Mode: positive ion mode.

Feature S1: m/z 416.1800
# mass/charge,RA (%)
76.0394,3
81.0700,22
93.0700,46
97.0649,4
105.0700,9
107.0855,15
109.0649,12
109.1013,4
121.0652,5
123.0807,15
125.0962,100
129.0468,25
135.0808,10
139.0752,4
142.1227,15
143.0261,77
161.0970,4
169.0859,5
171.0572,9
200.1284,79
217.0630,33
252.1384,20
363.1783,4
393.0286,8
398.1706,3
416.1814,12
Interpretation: Level 4: C22H23F2N3O3 | [M+H]+. It comes off at 6.7 min.
Assigned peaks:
- 416.1814 C22H24F2N3O3+ precursor
- 252.1384 C17H18NO+ (loss of C5H6F2N2O2)
- 200.1284 C10H18NO3+
- 169.0859 C9H13O3+
- 142.1227 C8H16NO+
- 139.0752 C8H11O2+
- 125.0962 C8H13O+
- 123.0807 C8H11O+
- 109.0649 C7H9O+
- 107.0855 C8H11+
- 105.0700 C8H9+
- 97.0649 C6H9O+
- 93.0700 C7H9+
- 81.0700 C6H9+

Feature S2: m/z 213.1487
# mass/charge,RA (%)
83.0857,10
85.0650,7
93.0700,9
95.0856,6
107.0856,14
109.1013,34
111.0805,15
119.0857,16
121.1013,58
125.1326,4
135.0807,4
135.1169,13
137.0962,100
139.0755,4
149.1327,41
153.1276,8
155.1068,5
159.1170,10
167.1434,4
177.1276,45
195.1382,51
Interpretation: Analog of gamma-Decalactone (CCCCCCC1CCC(=O)O1); mass difference +42.0106, +C2H2O. 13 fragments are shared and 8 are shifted. Formula C12H20O3, [M+H]+. Treat the relationship as a lead only. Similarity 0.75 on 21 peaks. It comes off at 6.8 min.
Assigned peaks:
- 195.1382 C12H19O2+ (loss of H2O)
- 177.1276 C12H17O+ (loss of 2 H2O)
- 155.1068 C9H15O2+ (loss of C3H6O)
- 153.1276 C10H17O+ (loss of C2H4O2)
- 139.0755 C8H11O2+ (loss of C4H10O)
- 137.0962 C9H13O+ (loss of C3H8O2)
- 135.1169 C10H15+ (loss of C2H6O3)
- 135.0807 C9H11O+ (loss of C3H10O2)
- 119.0857 C9H11+ (loss of C3H10O3)
- 111.0805 C7H11O+ (loss of C5H10O2)
- 109.1013 C8H13+ (loss of C4H8O3)
- 107.0856 C8H11+ (loss of C4H10O3)
- 95.0856 C7H11+ (loss of C5H10O3)
- 93.0700 C7H9+ (loss of C5H12O3)
- 85.0650 C5H9O+ (loss of C7H12O2)
- 83.0857 C6H11+ (loss of C6H10O3)

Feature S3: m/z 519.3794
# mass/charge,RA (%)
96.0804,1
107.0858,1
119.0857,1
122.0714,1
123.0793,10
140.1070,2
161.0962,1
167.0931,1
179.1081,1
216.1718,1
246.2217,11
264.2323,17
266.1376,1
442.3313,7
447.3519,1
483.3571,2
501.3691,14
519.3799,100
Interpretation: Composition C30H51N2O5+; not identified further. It comes off at 6.8 min.
Assigned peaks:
- 519.3799 C30H51N2O5+ precursor
- 501.3691 C30H49N2O4+ (loss of H2O)
- 483.3571 C30H47N2O3+ (loss of 2 H2O)
- 442.3313 C28H44NO3+ (loss of C2H7NO2)
- 264.2323 C17H30NO+
- 246.2217 C17H28N+
- 140.1070 C8H14NO+
- 107.0858 C8H11+
- 96.0804 C6H10N+

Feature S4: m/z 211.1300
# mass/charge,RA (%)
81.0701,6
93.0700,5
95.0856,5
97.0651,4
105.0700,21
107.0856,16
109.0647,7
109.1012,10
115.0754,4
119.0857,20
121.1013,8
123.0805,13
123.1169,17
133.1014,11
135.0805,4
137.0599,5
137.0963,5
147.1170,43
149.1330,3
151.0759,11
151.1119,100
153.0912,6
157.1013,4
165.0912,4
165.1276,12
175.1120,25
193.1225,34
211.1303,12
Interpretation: Composition C12H19O3+; not identified further. It comes off at 6.9 min.
Assigned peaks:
- 193.1225 C12H17O2+ (loss of H2O)
- 175.1120 C12H15O+ (loss of 2 H2O)
- 165.1276 C11H17O+ (loss of CH2O2)
- 157.1013 C12H13+ (loss of 3 H2O)
- 153.0912 C9H13O2+ (loss of C3H6O)
- 151.1119 C10H15O+ (loss of C2H4O2)
- 151.0759 C9H11O2+ (loss of C3H8O)
- 147.1170 C11H15+ (loss of CH2O2 + H2O)
- 137.0963 C9H13O+ (loss of C3H6O2)
- 137.0599 C8H9O2+ (loss of C4H10O)
- 135.0805 C9H11O+ (loss of C3H8O2)
- 133.1014 C10H13+ (loss of C2H6O3)
- 123.1169 C9H15+ (loss of C3H4O3)
- 123.0805 C8H11O+ (loss of C4H8O2)
- 121.1013 C9H13+ (loss of C3H6O3)
- 119.0857 C9H11+ (loss of C3H8O3)
- 115.0754 C6H11O2+ (loss of C6H8O)
- 109.1012 C8H13+ (loss of C4H6O3)
- 109.0647 C7H9O+ (loss of C5H10O2)
- 107.0856 C8H11+ (loss of C4H8O3)
- 105.0700 C8H9+ (loss of C4H10O3)
- 95.0856 C7H11+ (loss of C5H8O3)
- 93.0700 C7H9+ (loss of C5H10O3)
- 81.0701 C6H9+ (loss of C6H10O3)

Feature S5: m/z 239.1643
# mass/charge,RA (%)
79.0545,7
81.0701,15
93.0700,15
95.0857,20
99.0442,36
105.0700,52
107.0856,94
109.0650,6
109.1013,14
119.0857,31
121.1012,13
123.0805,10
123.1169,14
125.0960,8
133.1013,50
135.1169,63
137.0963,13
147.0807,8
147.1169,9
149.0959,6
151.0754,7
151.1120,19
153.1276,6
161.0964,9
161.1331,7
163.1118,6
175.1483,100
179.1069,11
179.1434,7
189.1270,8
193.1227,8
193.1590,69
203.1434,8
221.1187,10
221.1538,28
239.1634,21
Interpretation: C14H23O3+; most likely C14H22O3 as [M+H]+. No structure assigned. It comes off at 6.9 min.
Assigned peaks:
- 239.1634 C14H23O3+ precursor
- 221.1538 C14H21O2+ (loss of H2O)
- 203.1434 C14H19O+ (loss of 2 H2O)
- 193.1590 C13H21O+ (loss of CH2O2)
- 193.1227 C12H17O2+ (loss of C2H6O)
- 189.1270 C13H17O+ (loss of CH6O2)
- 179.1434 C12H19O+ (loss of C2H4O2)
- 179.1069 C11H15O2+ (loss of C3H8O)
- 175.1483 C13H19+ (loss of CH2O2 + H2O)
- 163.1118 C11H15O+ (loss of C3H8O2)
- 161.1331 C12H17+ (loss of C2H6O3)
- 161.0964 C11H13O+ (loss of C3H10O2)
- 153.1276 C10H17O+ (loss of C4H6O2)
- 151.1120 C10H15O+ (loss of C4H8O2)
- 151.0754 C9H11O2+ (loss of C5H12O)
- 149.0959 C10H13O+ (loss of C4H10O2)
- 147.1169 C11H15+ (loss of C3H8O3)
- 137.0963 C9H13O+ (loss of C5H10O2)
- 135.1169 C10H15+ (loss of C4H8O3)
- 133.1013 C10H13+ (loss of C4H10O3)
- 125.0960 C8H13O+ (loss of C6H10O2)
- 123.1169 C9H15+ (loss of C5H8O3)
- 123.0805 C8H11O+ (loss of C6H12O2)
- 121.1012 C9H13+ (loss of C5H10O3)
- 119.0857 C9H11+ (loss of C5H12O3)
- 109.1013 C8H13+ (loss of C6H10O3)
- 109.0650 C7H9O+ (loss of C7H14O2)
- 107.0856 C8H11+ (loss of C6H12O3)
- 105.0700 C8H9+ (loss of C6H14O3)
- 99.0442 C5H7O2+ (loss of C9H16O)
- 95.0857 C7H11+ (loss of C7H12O3)
- 93.0700 C7H9+ (loss of C7H14O3)
- 81.0701 C6H9+ (loss of C8H14O3)
- 79.0545 C6H7+ (loss of C8H16O3)

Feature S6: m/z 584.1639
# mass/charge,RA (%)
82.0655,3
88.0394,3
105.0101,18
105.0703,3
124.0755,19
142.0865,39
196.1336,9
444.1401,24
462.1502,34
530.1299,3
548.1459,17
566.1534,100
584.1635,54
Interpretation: Level 4: C33H19F2N7O2 | [M+H]+. It comes off at 6.9 min.
Assigned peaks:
- 584.1635 C33H20F2N7O2+ precursor
- 566.1534 C33H18F2N7O+ (loss of H2O)
- 548.1459 C33H16F2N7+ (loss of 2 H2O)
- 105.0101 C2H2FN2O2+

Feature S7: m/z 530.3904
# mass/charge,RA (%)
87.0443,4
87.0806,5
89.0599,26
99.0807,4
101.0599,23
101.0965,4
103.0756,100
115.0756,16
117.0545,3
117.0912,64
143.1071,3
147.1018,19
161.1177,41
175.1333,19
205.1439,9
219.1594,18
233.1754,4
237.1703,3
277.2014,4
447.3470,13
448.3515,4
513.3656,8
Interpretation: C25H56NO10+; most likely C25H52O10 as [M+NH4]+. No structure assigned. Class: Organooxygen compounds. It comes off at 7.1 min.
Assigned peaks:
- 513.3656 C25H53O10+ (loss of NH3)
- 277.2014 C14H29O5+
- 233.1754 C12H25O4+
- 219.1594 C11H23O4+
- 205.1439 C10H21O4+
- 175.1333 C9H19O3+
- 161.1177 C8H17O3+
- 147.1018 C7H15O3+
- 117.0912 C6H13O2+
- 115.0756 C6H11O2+
- 103.0756 C5H11O2+
- 101.0965 C6H13O+
- 101.0599 C5H9O2+
- 99.0807 C6H11O+
- 89.0599 C4H9O2+
- 87.0806 C5H11O+

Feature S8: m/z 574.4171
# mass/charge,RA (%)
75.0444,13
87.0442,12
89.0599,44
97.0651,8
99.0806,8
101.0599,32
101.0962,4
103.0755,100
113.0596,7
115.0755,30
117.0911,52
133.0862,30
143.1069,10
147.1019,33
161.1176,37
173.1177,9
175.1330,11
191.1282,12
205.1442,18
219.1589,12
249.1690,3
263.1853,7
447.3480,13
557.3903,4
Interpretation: C27H60NO11+; most likely C27H56O11 as [M+NH4]+. No structure assigned. Class: Organooxygen compounds. It comes off at 7.1 min.
Assigned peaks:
- 263.1853 C13H27O5+
- 219.1589 C11H23O4+
- 205.1442 C10H21O4+
- 191.1282 C9H19O4+
- 175.1330 C9H19O3+
- 173.1177 C9H17O3+
- 161.1176 C8H17O3+
- 147.1019 C7H15O3+
- 143.1069 C8H15O2+
- 133.0862 C6H13O3+
- 117.0911 C6H13O2+
- 115.0755 C6H11O2+
- 113.0596 C6H9O2+
- 103.0755 C5H11O2+
- 101.0962 C6H13O+
- 101.0599 C5H9O2+
- 99.0806 C6H11O+
- 97.0651 C6H9O+
- 89.0599 C4H9O2+
- 87.0442 C4H7O2+
- 75.0444 C3H7O2+

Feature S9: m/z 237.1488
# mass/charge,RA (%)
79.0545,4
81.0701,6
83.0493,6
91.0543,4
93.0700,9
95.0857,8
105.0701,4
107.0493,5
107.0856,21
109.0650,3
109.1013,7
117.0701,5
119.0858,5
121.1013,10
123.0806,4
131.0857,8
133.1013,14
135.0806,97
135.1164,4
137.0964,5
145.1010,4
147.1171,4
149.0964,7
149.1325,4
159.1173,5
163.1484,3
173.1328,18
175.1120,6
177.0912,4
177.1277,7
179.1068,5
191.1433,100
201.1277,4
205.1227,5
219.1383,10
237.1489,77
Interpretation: C14H21O3+; most likely C14H20O3 as [M+H]+. No structure assigned. It comes off at 7.1 min.
Assigned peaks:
- 237.1489 C14H21O3+ precursor
- 219.1383 C14H19O2+ (loss of H2O)
- 205.1227 C13H17O2+ (loss of CH4O)
- 201.1277 C14H17O+ (loss of 2 H2O)
- 191.1433 C13H19O+ (loss of CH2O2)
- 179.1068 C11H15O2+ (loss of C3H6O)
- 177.1277 C12H17O+ (loss of C2H4O2)
- 175.1120 C12H15O+ (loss of C2H6O2)
- 173.1328 C13H17+ (loss of CH2O2 + H2O)
- 159.1173 C12H15+ (loss of C2H6O3)
- 149.1325 C11H17+ (loss of C3H4O3)
- 149.0964 C10H13O+ (loss of C4H8O2)
- 145.1010 C11H13+ (loss of C3H8O3)
- 137.0964 C9H13O+ (loss of C5H8O2)
- 135.1164 C10H15+ (loss of C4H6O3)
- 135.0806 C9H11O+ (loss of C5H10O2)
- 133.1013 C10H13+ (loss of C4H8O3)
- 131.0857 C10H11+ (loss of C4H10O3)
- 121.1013 C9H13+ (loss of C5H8O3)
- 119.0858 C9H11+ (loss of C5H10O3)
- 117.0701 C9H9+ (loss of C5H12O3)
- 109.1013 C8H13+ (loss of C6H8O3)
- 107.0856 C8H11+ (loss of C6H10O3)
- 107.0493 C7H7O+ (loss of C7H14O2)
- 95.0857 C7H11+ (loss of C7H10O3)
- 93.0700 C7H9+ (loss of C7H12O3)
- 91.0543 C7H7+ (loss of C7H14O3)
- 83.0493 C5H7O+ (loss of C9H14O2)
- 81.0701 C6H9+ (loss of C8H12O3)
- 79.0545 C6H7+ (loss of C8H14O3)

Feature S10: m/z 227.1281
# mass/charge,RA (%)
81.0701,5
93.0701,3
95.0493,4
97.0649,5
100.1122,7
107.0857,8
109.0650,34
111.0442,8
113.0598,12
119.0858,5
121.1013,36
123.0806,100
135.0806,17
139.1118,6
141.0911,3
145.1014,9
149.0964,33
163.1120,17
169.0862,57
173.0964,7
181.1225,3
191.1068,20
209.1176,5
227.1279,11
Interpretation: Composition C12H19O4+; not identified further. Possibly formed in the source. It comes off at 7.2 min.
Assigned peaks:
- 227.1279 C12H19O4+ precursor
- 209.1176 C12H17O3+ (loss of H2O)
- 191.1068 C12H15O2+ (loss of 2 H2O)
- 173.0964 C12H13O+ (loss of 3 H2O)
- 169.0862 C9H13O3+ (loss of C3H6O)
- 163.1120 C11H15O+ (loss of CH2O2 + H2O)
- 149.0964 C10H13O+ (loss of C2H6O3)
- 145.1014 C11H13+ (loss of CH6O4)
- 139.1118 C9H15O+ (loss of C3H4O3)
- 135.0806 C9H11O+ (loss of C3H8O3)
- 123.0806 C8H11O+ (loss of C4H8O3)
- 121.1013 C9H13+ (loss of C3H6O4)
- 119.0858 C9H11+ (loss of C3H8O4)
- 113.0598 C6H9O2+ (loss of C6H10O2)
- 111.0442 C6H7O2+ (loss of C6H12O2)
- 109.0650 C7H9O+ (loss of C5H10O3)
- 107.0857 C8H11+ (loss of C4H8O4)
- 97.0649 C6H9O+ (loss of C6H10O3)
- 81.0701 C6H9+ (loss of C6H10O4)

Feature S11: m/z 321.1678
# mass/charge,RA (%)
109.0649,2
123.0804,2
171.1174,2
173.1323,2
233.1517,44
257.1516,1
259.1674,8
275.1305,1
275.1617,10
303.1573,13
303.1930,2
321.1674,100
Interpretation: C16H26NaO5+; most likely C16H26O5 as [M+Na]+. No structure assigned. It comes off at 7.2 min.
Chance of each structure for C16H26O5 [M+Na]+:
- CC1CCC2(C)C(C)C(O)OC3OC4(C)CCC1C32OO4 (13%)
- CC1CCC2C(C)C(O)OC3OC4(C)CCC1C32COO4 (7%)
- CC1CCC2C(C)C(O)OC3OC4(C)CCCC1C32OO4 (3%)
- other (77%)
Assigned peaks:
- 321.1674 C16H26NaO5+ precursor
- 303.1573 C16H24NaO4+ (loss of H2O)
- 275.1617 C15H24NaO3+ (loss of CH2O2)
- 259.1674 C15H24NaO2+ (loss of CH2O3)
- 233.1517 C13H22NaO2+ (loss of C3H4O3)
- 173.1323 C13H17+ (loss of C3H9NaO5)
- 171.1174 C13H15+ (loss of C3H11NaO5)
- 123.0804 C8H11O+ (loss of C8H15NaO4)
- 109.0649 C7H9O+

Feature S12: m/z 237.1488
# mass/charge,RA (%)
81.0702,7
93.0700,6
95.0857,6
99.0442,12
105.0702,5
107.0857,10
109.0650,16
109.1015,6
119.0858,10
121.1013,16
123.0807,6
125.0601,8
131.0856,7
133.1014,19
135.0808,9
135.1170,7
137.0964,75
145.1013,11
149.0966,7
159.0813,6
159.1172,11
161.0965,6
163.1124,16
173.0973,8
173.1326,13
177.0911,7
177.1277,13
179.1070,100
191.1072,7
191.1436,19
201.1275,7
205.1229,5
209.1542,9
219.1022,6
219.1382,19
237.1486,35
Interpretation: C14H21O3+; most likely C14H20O3 as [M+H]+. No structure assigned. It comes off at 7.2 min.
Assigned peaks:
- 237.1486 C14H21O3+ precursor
- 219.1382 C14H19O2+ (loss of H2O)
- 209.1542 C13H21O2+ (loss of CO)
- 205.1229 C13H17O2+ (loss of CH4O)
- 201.1275 C14H17O+ (loss of 2 H2O)
- 191.1436 C13H19O+ (loss of CH2O2)
- 191.1072 C12H15O2+ (loss of C2H6O)
- 179.1070 C11H15O2+ (loss of C3H6O)
- 177.1277 C12H17O+ (loss of C2H4O2)
- 177.0911 C11H13O2+ (loss of C3H8O)
- 173.1326 C13H17+ (loss of CH2O2 + H2O)
- 163.1124 C11H15O+ (loss of C3H6O2)
- 161.0965 C11H13O+ (loss of C3H8O2)
- 159.1172 C12H15+ (loss of C2H6O3)
- 159.0813 C11H11O+ (loss of C3H10O2)
- 149.0966 C10H13O+ (loss of C4H8O2)
- 145.1013 C11H13+ (loss of C3H8O3)
- 137.0964 C9H13O+ (loss of C5H8O2)
- 135.1170 C10H15+ (loss of C4H6O3)
- 135.0808 C9H11O+ (loss of C5H10O2)
- 133.1014 C10H13+ (loss of C4H8O3)
- 131.0856 C10H11+ (loss of C4H10O3)
- 125.0601 C7H9O2+ (loss of C7H12O)
- 123.0807 C8H11O+ (loss of C6H10O2)
- 121.1013 C9H13+ (loss of C5H8O3)
- 119.0858 C9H11+ (loss of C5H10O3)
- 109.1015 C8H13+ (loss of C6H8O3)
- 109.0650 C7H9O+ (loss of C7H12O2)
- 107.0857 C8H11+ (loss of C6H10O3)
- 105.0702 C8H9+ (loss of C6H12O3)
- 99.0442 C5H7O2+ (loss of C9H14O)
- 95.0857 C7H11+ (loss of C7H10O3)
- 93.0700 C7H9+ (loss of C7H12O3)
- 81.0702 C6H9+ (loss of C8H12O3)

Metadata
Organism: Pseudo-nitzschia multiseries
MS platform: Q-Exactive
This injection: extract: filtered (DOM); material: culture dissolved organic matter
Project: Pseudonitzschia Metabolomes
